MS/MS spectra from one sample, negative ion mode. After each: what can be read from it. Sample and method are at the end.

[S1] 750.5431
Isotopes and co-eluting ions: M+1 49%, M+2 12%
140.0117;14
203.1805;37
257.2273;204 = C19H29-
258.2312;11
301.2172;999 = C20H29O2-
302.2206;58
405.2763;10
448.3195;97 = C23H47NO5P-
466.3301;251 = C23H49NO6P-
467.3322;17
750.5439;178 = precursor
Best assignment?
C43H77NO7P-; most likely C43H78NO7P as [M-H]-. No structure assigned. Confidence 1.00. RT 14.3 min. Energy setting: 30.

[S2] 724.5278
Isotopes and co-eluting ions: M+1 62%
140.0116;20
196.0378;14
277.2171;999 = C18H29O2-
278.2204;61
446.3040;43 = C23H45NO5P-
464.3142;98 = C23H47NO6P-
724.5281;86 = precursor
Annotation?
Lipid PE O-36:4 (C41H76NO7P, [M-H]-); chains and positions are not fixed. Confidence 0.91. RT 14.2 min. Energy setting: 30.

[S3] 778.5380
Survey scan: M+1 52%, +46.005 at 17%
140.0119;71 = C2H7NO4P-
196.0376;61 = C5H11NO5P-
203.1813;40
223.1712;12
257.2278;210 = C19H29-
257.2596;17
297.2800;709 = C19H37O2-
298.2840;36
301.1722;26
301.1804;17
301.2172;999 = C20H29O2-
302.2207;73
476.3168;29
494.3247;114 = C24H49NO7P-
495.3299;12
778.5358;114 = precursor
What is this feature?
Fragments are those of a phosphatidylethanolamine. Mass fits PE 19:0_20:5, C44H78NO8P, as [M-H]-. Double-bond positions are not determined. RT 14.0 min. Energy setting: 30.

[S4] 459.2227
59.0138;999 = C2H3O2-
97.0656;315 = C6H9O-
113.0618;247
259.2079;213
412.0855;202
434.3253;215
459.2260;377 = precursor
Best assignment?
The ion is C22H35O10-. Confidence 0.93. RT 14.0 min. Energy setting: 30.

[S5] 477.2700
57.0345;292 = C3H5O-
58.9644;174
59.0138;999 = C2H3O2-
64.0796;154
87.0088;186 = C3H3O3-
97.0662;223 = C6H9O-
99.0458;264 = C5H7O2-
What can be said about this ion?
The ion is C23H41O10-. This ion alone may not settle the call. Confidence 0.90. RT 13.7 min. Energy setting: 30.

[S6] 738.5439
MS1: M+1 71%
277.2190;318
303.2329;999 = C20H31O2-
387.3294;83
434.3087;105
452.3155;115 = C22H47NO6P-
738.5441;234 = precursor
What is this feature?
C42H77NO7P-; most likely C42H78NO7P as [M-H]-. No structure assigned. Confidence 0.98. RT 14.1 min. Energy setting: 30.

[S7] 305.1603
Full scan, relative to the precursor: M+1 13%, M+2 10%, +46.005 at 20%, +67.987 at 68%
59.0139;999 = C2H3O2-
113.0613;329 = C6H9O2- (loss of C8H16O5)
141.0178;205
149.9033;216
179.9876;171
Which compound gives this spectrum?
The ion is C14H25O7-. Confidence 0.94. RT 14.1 min. Energy setting: 30.

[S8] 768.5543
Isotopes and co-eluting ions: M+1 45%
140.0116;52 = C2H7NO4P-
196.0377;25
281.2484;739 = C18H33O2-
282.2513;39
304.2364;15
307.2640;999 = C20H35O2-
308.2671;60
478.2932;32
504.3076;21
768.5538;90 = precursor
What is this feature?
Head-group and chain ions give phosphatidylethanolamine: PE 18:1_20:2, C43H80NO8P, [M-H]-. RT 14.3 min. Energy setting: 30.

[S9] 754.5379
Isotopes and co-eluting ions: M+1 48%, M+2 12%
140.0118;35
196.0379;22
277.2165;11
279.2328;999 = C18H31O2-
280.2362;47
295.2641;360 = C19H35O2-
296.2678;16
305.2488;12
492.3102;40
754.5390;87 = precursor
Identity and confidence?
Head-group and chain ions give phosphatidylethanolamine: PE 18:2_19:1, C42H78NO8P, [M-H]-. RT 13.8 min. Energy setting: 30.

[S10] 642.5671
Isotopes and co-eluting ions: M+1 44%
253.2177;167 = C16H29O2-
297.2790;105 = C19H37O2-
340.3189;274
352.3229;254 = C22H42NO2-
564.5446;65
580.5889;62
582.5471;999 = C36H72NO4- (loss of C2H4O2)
583.5472;183
Best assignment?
C38H76NO6-; most likely C36H73NO4 as [M+CH3COO]-. No structure assigned. Class: Sphingolipids. Confidence 0.98. RT 14.5 min. Energy setting: 30.

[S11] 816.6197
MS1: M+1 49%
89.0246;472 = C3H5O3-
101.0245;556 = C4H5O3-
113.0246;201 = C5H5O3-
119.0352;383 = C4H7O4-
168.0446;210 = C11H6NO-
265.2185;453
279.2326;703 = C18H31O2-
281.2489;542 = C18H33O2-
297.2819;305
309.2841;321
539.6752;224
565.9655;196
576.5364;999 = C37H70NO3-
577.5378;241
594.5450;462 = C37H72NO4-
756.5969;907
759.6150;213
What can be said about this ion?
C45H86NO11-; most likely C43H83NO9 as [M+CH3COO]-. No structure assigned. Confidence 0.95. RT 14.3 min. Energy setting: 30.

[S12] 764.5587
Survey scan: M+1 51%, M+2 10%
206.9615;16
303.1926;15
303.2329;999 = C20H31O2-
304.2375;59
309.7959;15
460.3199;59 = C24H47NO5P-
478.3318;116
688.0211;16
764.5626;133 = precursor
Best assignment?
C44H79NO7P-; most likely C44H80NO7P as [M-H]-. No structure assigned. Confidence 1.00. RT 14.4 min. Energy setting: 30.

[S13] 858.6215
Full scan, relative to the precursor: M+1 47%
168.0429;46 = C4H11NO4P-
224.0694;29
267.2330;38
269.2485;116 = C17H33O2-
281.2485;740 = C18H33O2-
281.2781;15
282.2520;39
295.2642;999 = C19H35O2-
296.2677;58
307.2641;258 = C20H35O2-
308.2678;15
309.2798;23
488.3159;14
494.3225;11
506.3250;45 = C25H49NO7P-
520.3408;28
784.5861;367 = C44H83NO8P- (loss of C3H6O2)
785.5899;47
Annotation?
Fragments are those of a phosphatidylcholine. Mass fits PC 18:1_19:1, C45H86NO8P, as [M+CH3COO]-. Double-bond positions are not determined. RT 14.4 min. Energy setting: 30.

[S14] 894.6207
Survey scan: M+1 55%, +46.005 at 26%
121.0298;39
168.0435;85 = C4H11NO4P-
222.2543;26
224.0692;36
257.2277;196 = C19H29-
301.2171;999 = C20H29O2-
302.2209;48
311.2957;652 = C20H39O2-
311.3388;46
312.2977;41
320.9843;28
431.9762;29
536.3726;102 = C27H55NO7P-
820.5882;290 = C47H83NO8P- (loss of C3H6O2)
821.5837;36
Identity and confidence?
Fragments are those of a phosphatidylcholine. Mass fits PC 20:0_20:5, C48H86NO8P, as [M+CH3COO]-. RT 14.4 min. Energy setting: 30.

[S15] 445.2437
51.9244;214
59.0139;999 = C2H3O2-
61.0810;157
62.0377;159
97.0662;251 = C6H9O-
113.0609;365 = C6H9O2-
127.0388;179
143.0728;175
380.1036;181
Annotation?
The ion is C22H37O9-. Confidence 0.91. RT 13.9 min. Energy setting: 30.

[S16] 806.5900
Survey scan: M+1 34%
108.9498;33
118.8972;32
168.0431;67 = C4H11NO4P-
224.0700;62 = C7H15NO5P-
241.2174;712 = C15H29O2-
242.2210;36
255.2328;628 = C16H31O2-
255.2649;46
256.2365;36
261.9139;34
269.2486;800 = C17H33O2-
270.2510;40
283.2644;999 = C18H35O2-
284.2679;48
480.3122;58
508.3426;51
732.5574;658
733.5544;85
Annotation?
Lipid: PC 33:0 (C41H82NO8P, [M+CH3COO]-). RT 13.9 min. Energy setting: 30.

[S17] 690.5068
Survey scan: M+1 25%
140.0122;43 = C2H7NO4P-
196.0386;31
227.2013;247 = C14H27O2-
241.2187;52
255.1984;33
255.2329;999 = C16H31O2-
256.2370;69
269.2494;27
283.2643;127 = C18H35O2-
434.2713;19
452.2849;22
690.4996;102 = precursor
What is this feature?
phosphatidylethanolamine; PE 16:0_16:0; C37H74NO8P; [M-H]-. RT 13.8 min. Energy setting: 30.

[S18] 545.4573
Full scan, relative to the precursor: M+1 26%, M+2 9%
59.0139;188 = C2H3O2-
81.8761;76
83.0144;121 = C4H3O2-
231.1763;285 = C16H23O-
275.1651;771 = C17H23O3-
340.7453;84
481.0220;101
488.3874;497 = C31H52O4-•
545.4577;999 = precursor
Annotation?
C35H61O4-; most likely C35H62O4 as [M-H]-. No structure assigned. Confidence 0.97. RT 13.9 min. Energy setting: 30.

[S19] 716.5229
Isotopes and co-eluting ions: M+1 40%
140.0117;47 = C2H7NO4P-
196.0379;31
241.2172;13
255.2329;127 = C16H31O2-
267.2329;999 = C17H31O2-
268.2363;51
269.2485;371 = C17H33O2-
270.2518;19
281.2485;351 = C18H33O2-
282.2516;17
295.2640;16
448.2820;11
452.2783;15
466.2932;43 = C22H45NO7P-
716.5236;151 = precursor
What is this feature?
phosphatidylethanolamine; PE 34:1; C39H76NO8P; [M-H]-. RT 14.0 min. Energy setting: 30.

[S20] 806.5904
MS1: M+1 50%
255.2320;999 = C16H31O2-
269.2492;954 = C17H33O2-
283.2644;301 = C18H35O2-
367.1671;211 = C19H28O5P-
732.5530;383 = C40H79NO8P- (loss of C3H6O2)
Annotation?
Fragments are those of a phosphatidylcholine. Mass fits PC 16:0_17:0, C41H82NO8P, as [M+CH3COO]-. The spectrum gives chain length, not branching or attachment site. RT 14.4 min. Energy setting: 30.

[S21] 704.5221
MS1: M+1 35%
140.0122;53 = C2H7NO4P-
210.9107;32
241.2177;40
255.2328;999 = C16H31O2-
256.2371;55
269.2484;615 = C17H33O2-
270.2520;48
389.9126;25
425.4651;25
452.2679;30
466.2972;57
674.7611;29
704.5256;114 = precursor
Identity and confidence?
Level 3: PE 16:0_17:0 | C38H76NO8P | [M-H]-. RT 14.2 min. Energy setting: 30.

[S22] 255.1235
87.0089;756 = C3H3O3- (loss of C10H16O2)
87.0456;492 = C4H7O2- (loss of C9H12O3)
89.9101;469
145.9349;450
255.1240;999 = precursor
What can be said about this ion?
The ion is C13H19O5-. Confidence 0.93. RT 14.1 min. Energy setting: 30.

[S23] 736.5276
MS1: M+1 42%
196.0394;24
259.2442;80
275.2039;33
292.0047;19
303.1923;18
303.2328;999 = C20H31O2-
304.2361;96
333.4077;21
432.2907;61
450.2966;147
458.9952;23
481.6890;20
572.9799;22
736.5293;107 = precursor
Annotation?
C42H75NO7P-; most likely C42H76NO7P as [M-H]-. No structure assigned. Confidence 0.98. RT 14.1 min. Energy setting: 30.

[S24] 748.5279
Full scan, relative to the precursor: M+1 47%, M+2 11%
78.9589;15
140.0116;42 = C2H7NO4P-
196.0378;33
203.1804;37
223.1703;11
257.2274;207 = C19H29-
258.2311;14
267.2693;16
301.2172;999 = C20H29O2-
302.2208;59
446.3041;90 = C23H45NO5P-
464.3145;252 = C23H47NO6P-
465.3175;16
748.5281;123 = precursor
Which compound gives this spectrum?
The ion is C43H75NO7P-. Confidence 1.00. RT 13.9 min. Energy setting: 30.

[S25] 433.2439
51.9161;171
59.0139;999 = C2H3O2-
87.0087;181 = C3H3O3-
148.9170;172
244.9749;184
319.9719;153
Which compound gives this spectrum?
The ion is C21H37O9-. This ion alone may not settle the call. Confidence 0.94. RT 13.9 min. Energy setting: 30.

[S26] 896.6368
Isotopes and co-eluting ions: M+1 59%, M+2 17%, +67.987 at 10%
266.2852;124 = C18H36N-
281.2488;477 = C18H33O2-
307.2641;566 = C20H35O2-
333.2800;999 = C22H37O2-
364.4463;112
822.6078;312
Best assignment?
C50H91NO10P-; most likely C48H88NO8P as [M+CH3COO]-. No structure assigned. Confidence 0.98. RT 14.2 min. Energy setting: 30.

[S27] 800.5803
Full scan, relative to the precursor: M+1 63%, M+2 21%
268.2352;26
281.2485;999 = C18H33O2-
282.2543;36
417.2782;25
536.3302;23
628.5289;20
768.5588;34
800.5817;247 = precursor
Annotation?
C44H83NO9P-; most likely C44H84NO9P as [M-H]-. No structure assigned. Confidence 0.95. RT 14.3 min. Energy setting: 30.

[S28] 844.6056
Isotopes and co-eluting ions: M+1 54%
168.0430;45 = C4H11NO4P-
224.0691;28
267.2328;999 = C17H31O2-
268.2361;44
279.2329;12
281.2485;20
295.2641;971 = C19H35O2-
296.2675;46
474.2992;13
492.3095;41 = C24H47NO7P-
502.3309;14
520.3406;44 = C26H51NO7P-
770.5704;385 = C43H81NO8P- (loss of C3H6O2)
771.5746;49
What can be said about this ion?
Level 3: PC 17:1_19:1 | C44H84NO8P | [M+CH3COO]-. RT 14.2 min. Energy setting: 30.

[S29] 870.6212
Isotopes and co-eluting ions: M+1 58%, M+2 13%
168.0429;39
224.0706;30
279.2331;11
281.2497;11
283.2233;14
283.2642;472 = C18H35O2-
284.2682;30
293.2496;89
295.2649;33
305.2116;17
305.2485;999 = C20H33O2-
306.2523;71
508.3423;53
512.3128;11
530.3273;11
726.9850;10
796.5882;204 = C45H83NO8P- (loss of C3H6O2)
797.5840;36
Identity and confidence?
Fragments are those of a phosphatidylcholine. Mass fits PC 18:0_20:3, C46H86NO8P, as [M+CH3COO]-. RT 14.4 min. Energy setting: 30.

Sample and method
Sample origin: Caenorhabditis elegans
Mass spectrometer: Thermo Orbitrap ID-X Tribrid
This injection: genotype: wild type; material: whole worms (day 1 adults); medium: NGM plates with OP50, 51 mM NaCl; method: negative mode lipidomics, C18; time: day 1 adult; sample source: C.Elegans tissue
Project: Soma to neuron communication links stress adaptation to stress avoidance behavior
